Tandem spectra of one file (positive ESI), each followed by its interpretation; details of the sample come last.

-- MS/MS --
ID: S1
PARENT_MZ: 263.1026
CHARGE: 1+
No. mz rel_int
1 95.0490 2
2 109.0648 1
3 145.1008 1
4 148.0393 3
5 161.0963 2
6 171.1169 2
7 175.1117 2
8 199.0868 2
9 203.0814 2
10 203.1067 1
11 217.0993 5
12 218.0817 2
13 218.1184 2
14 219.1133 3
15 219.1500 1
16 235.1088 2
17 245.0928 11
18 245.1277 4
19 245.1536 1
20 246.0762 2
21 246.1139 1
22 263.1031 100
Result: Composition C13H15N2O4+; not identified further. Retention 1.6 min.
Peak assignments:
  95.0490 = C6H7O+
  109.0648 = C7H9O+
  145.1008 = C11H13+
  148.0393 = C8H6NO2+
  161.0963 = C11H13O+
  175.1117 = C12H15O+ loss of CN2O3
  199.0868 = C12H11N2O+ loss of CH2O2 + H2O
  203.0814 = C11H11N2O2+ loss of C2H4O2
  218.0817 = C12H12NO3+ loss of CH3NO
  219.1133 = C12H15N2O2+ loss of CO2
  235.1088 = C12H15N2O3+ loss of CO
  245.0928 = C13H13N2O3+ loss of H2O
  246.0762 = C13H12NO4+ loss of NH3
  263.1031 = precursor

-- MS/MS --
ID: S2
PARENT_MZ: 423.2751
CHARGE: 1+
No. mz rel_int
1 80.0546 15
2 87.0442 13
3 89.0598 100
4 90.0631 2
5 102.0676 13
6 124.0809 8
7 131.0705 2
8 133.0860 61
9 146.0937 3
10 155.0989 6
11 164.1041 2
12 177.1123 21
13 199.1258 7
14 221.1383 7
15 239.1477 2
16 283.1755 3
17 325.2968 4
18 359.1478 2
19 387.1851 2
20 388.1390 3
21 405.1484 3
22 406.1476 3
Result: No annotation. Retention 5.2 min.

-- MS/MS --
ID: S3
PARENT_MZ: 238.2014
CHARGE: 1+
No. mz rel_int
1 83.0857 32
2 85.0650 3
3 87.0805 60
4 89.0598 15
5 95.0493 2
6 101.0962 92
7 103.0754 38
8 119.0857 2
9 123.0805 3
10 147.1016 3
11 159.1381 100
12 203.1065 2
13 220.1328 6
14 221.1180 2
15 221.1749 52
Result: Ion C11H28NO4+, likely [M+NH4]+ of C11H24O4; structure open. Retention 6.3 min.
Peak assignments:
  83.0857 = C6H11+
  87.0805 = C5H11O+
  89.0598 = C4H9O2+
  101.0962 = C6H13O+
  103.0754 = C5H11O2+
  159.1381 = C9H19O2+ loss of C2H9NO2
  221.1749 = C11H25O4+ loss of NH3

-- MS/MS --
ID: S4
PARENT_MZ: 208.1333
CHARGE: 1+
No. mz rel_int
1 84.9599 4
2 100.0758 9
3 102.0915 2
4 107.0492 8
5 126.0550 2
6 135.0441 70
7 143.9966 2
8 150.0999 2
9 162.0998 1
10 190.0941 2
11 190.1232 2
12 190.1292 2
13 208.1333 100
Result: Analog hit: N-ethyl-4-methoxybenzamide | CCNC(=O)c1ccc(OC)cc1 | [M+H]+ | delta +28.0313 | +C2H4. So [M+H]+ of C12H17NO2. The formula is firmer than the structure. Retention 6.8 min.
Peak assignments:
  100.0758 = C5H10NO+
  107.0492 = C7H7O+
  135.0441 = C8H7O2+ loss of C4H11N
  208.1333 = precursor

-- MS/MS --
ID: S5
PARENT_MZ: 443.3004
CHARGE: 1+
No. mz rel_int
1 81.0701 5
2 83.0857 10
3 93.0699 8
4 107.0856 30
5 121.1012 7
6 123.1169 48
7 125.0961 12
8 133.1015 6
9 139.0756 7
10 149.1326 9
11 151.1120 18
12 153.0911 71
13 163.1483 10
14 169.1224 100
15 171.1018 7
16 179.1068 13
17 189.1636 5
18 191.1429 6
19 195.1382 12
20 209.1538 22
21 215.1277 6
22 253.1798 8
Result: Ion C24H43O7+, likely [M+H]+ of C24H42O7; structure open. Retention 9.4 min.
Peak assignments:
  81.0701 = C6H9+
  83.0857 = C6H11+
  93.0699 = C7H9+
  107.0856 = C8H11+
  121.1012 = C9H13+
  123.1169 = C9H15+
  125.0961 = C8H13O+
  133.1015 = C10H13+
  139.0756 = C8H11O2+
  149.1326 = C11H17+
  151.1120 = C10H15O+
  153.0911 = C9H13O2+
  163.1483 = C12H19+
  169.1224 = C10H17O2+
  171.1018 = C9H15O3+
  179.1068 = C11H15O2+
  189.1636 = C14H21+
  191.1429 = C13H19O+
  195.1382 = C12H19O2+
  209.1538 = C13H21O2+
  215.1277 = C11H19O4+
  253.1798 = C15H25O3+

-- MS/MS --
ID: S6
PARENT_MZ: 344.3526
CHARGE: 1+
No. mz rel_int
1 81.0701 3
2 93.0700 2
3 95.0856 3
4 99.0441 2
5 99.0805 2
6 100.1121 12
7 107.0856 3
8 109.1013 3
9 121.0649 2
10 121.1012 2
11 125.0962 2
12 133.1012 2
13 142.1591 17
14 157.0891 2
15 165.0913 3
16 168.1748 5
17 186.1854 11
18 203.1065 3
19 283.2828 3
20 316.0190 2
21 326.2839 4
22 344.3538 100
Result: Formula C21H45NO2 ([M+H]+), rings plus double bonds: 0. No structure assigned. Retention 9.9 min.
Peak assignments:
  81.0701 = C6H9+
  93.0700 = C7H9+
  95.0856 = C7H11+
  99.0805 = C6H11O+
  100.1121 = C6H14N+
  107.0856 = C8H11+
  109.1013 = C8H13+
  121.1012 = C9H13+
  125.0962 = C8H13O+
  142.1591 = C9H20N+
  168.1748 = C11H22N+
  186.1854 = C11H24NO+
  344.3538 = precursor

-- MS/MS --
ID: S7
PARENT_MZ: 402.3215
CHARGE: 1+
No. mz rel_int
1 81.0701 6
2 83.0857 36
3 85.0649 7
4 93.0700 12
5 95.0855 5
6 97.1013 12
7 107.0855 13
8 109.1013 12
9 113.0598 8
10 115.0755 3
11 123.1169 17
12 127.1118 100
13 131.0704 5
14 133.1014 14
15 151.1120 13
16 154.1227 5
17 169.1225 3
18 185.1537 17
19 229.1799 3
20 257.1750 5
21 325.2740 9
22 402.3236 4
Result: Tentative composition C22H44NO5+. Retention 11.1 min.
Peak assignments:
  81.0701 = C6H9+
  83.0857 = C6H11+
  85.0649 = C5H9O+
  93.0700 = C7H9+
  95.0855 = C7H11+
  97.1013 = C7H13+
  107.0855 = C8H11+
  109.1013 = C8H13+
  113.0598 = C6H9O2+
  123.1169 = C9H15+
  127.1118 = C8H15O+
  131.0704 = C6H11O3+
  133.1014 = C10H13+
  151.1120 = C10H15O+
  154.1227 = C9H16NO+
  185.1537 = C11H21O2+
  257.1750 = C14H25O4+
  325.2740 = C20H37O3+ loss of C2H7NO2
  402.3236 = precursor

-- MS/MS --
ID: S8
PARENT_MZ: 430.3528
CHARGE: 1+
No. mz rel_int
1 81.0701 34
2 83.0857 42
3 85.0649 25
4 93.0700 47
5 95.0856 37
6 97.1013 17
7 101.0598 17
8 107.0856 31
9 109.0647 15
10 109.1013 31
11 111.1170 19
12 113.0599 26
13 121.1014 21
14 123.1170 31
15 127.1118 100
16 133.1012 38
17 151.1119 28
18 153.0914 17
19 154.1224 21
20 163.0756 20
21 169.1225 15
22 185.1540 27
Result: Tentative composition C24H48NO5+. Retention 11.1 min.
Peak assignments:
  81.0701 = C6H9+
  83.0857 = C6H11+
  85.0649 = C5H9O+
  93.0700 = C7H9+
  95.0856 = C7H11+
  97.1013 = C7H13+
  101.0598 = C5H9O2+
  107.0856 = C8H11+
  109.0647 = C7H9O+
  109.1013 = C8H13+
  111.1170 = C8H15+
  113.0599 = C6H9O2+
  121.1014 = C9H13+
  123.1170 = C9H15+
  127.1118 = C8H15O+
  133.1012 = C10H13+
  151.1119 = C10H15O+
  153.0914 = C9H13O2+
  154.1224 = C9H16NO+
  163.0756 = C10H11O2+
  169.1225 = C10H17O2+
  185.1540 = C11H21O2+

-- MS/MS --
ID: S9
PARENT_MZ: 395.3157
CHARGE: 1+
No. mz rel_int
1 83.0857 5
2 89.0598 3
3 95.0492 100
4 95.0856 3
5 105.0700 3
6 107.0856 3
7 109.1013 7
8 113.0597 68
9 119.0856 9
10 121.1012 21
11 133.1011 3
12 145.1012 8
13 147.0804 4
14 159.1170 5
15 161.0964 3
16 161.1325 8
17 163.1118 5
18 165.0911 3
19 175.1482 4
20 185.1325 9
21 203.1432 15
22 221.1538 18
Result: Composition C24H43O4+; not identified further. Retention 11.3 min.
Peak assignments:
  83.0857 = C6H11+
  95.0492 = C6H7O+
  109.1013 = C8H13+
  113.0597 = C6H9O2+
  119.0856 = C9H11+
  121.1012 = C9H13+
  145.1012 = C11H13+
  159.1170 = C12H15+
  161.1325 = C12H17+
  163.1118 = C11H15O+
  185.1325 = C14H17+
  203.1432 = C14H19O+
  221.1538 = C14H21O2+

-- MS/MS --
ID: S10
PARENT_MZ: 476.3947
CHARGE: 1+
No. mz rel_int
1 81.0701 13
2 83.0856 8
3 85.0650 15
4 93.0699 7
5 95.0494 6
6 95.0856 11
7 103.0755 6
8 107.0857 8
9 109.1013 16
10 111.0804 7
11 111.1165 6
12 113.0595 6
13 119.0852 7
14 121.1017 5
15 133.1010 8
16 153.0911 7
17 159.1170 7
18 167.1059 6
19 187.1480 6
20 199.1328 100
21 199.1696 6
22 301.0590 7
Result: Composition C26H54NO6+; not identified further. Another ion of the same compound would help confirm this. Retention 11.4 min.
Peak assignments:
  81.0701 = C6H9+
  83.0856 = C6H11+
  85.0650 = C5H9O+
  93.0699 = C7H9+
  95.0494 = C6H7O+
  95.0856 = C7H11+
  103.0755 = C5H11O2+
  107.0857 = C8H11+
  109.1013 = C8H13+
  111.0804 = C7H11O+
  111.1165 = C8H15+
  113.0595 = C6H9O2+
  119.0852 = C9H11+
  121.1017 = C9H13+
  133.1010 = C10H13+
  153.0911 = C9H13O2+
  159.1170 = C12H15+
  167.1059 = C10H15O2+
  187.1480 = C14H19+
  199.1328 = C11H19O3+
  199.1696 = C12H23O2+

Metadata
Source given for the study: environmental samples
MS platform: Q Exactive
Study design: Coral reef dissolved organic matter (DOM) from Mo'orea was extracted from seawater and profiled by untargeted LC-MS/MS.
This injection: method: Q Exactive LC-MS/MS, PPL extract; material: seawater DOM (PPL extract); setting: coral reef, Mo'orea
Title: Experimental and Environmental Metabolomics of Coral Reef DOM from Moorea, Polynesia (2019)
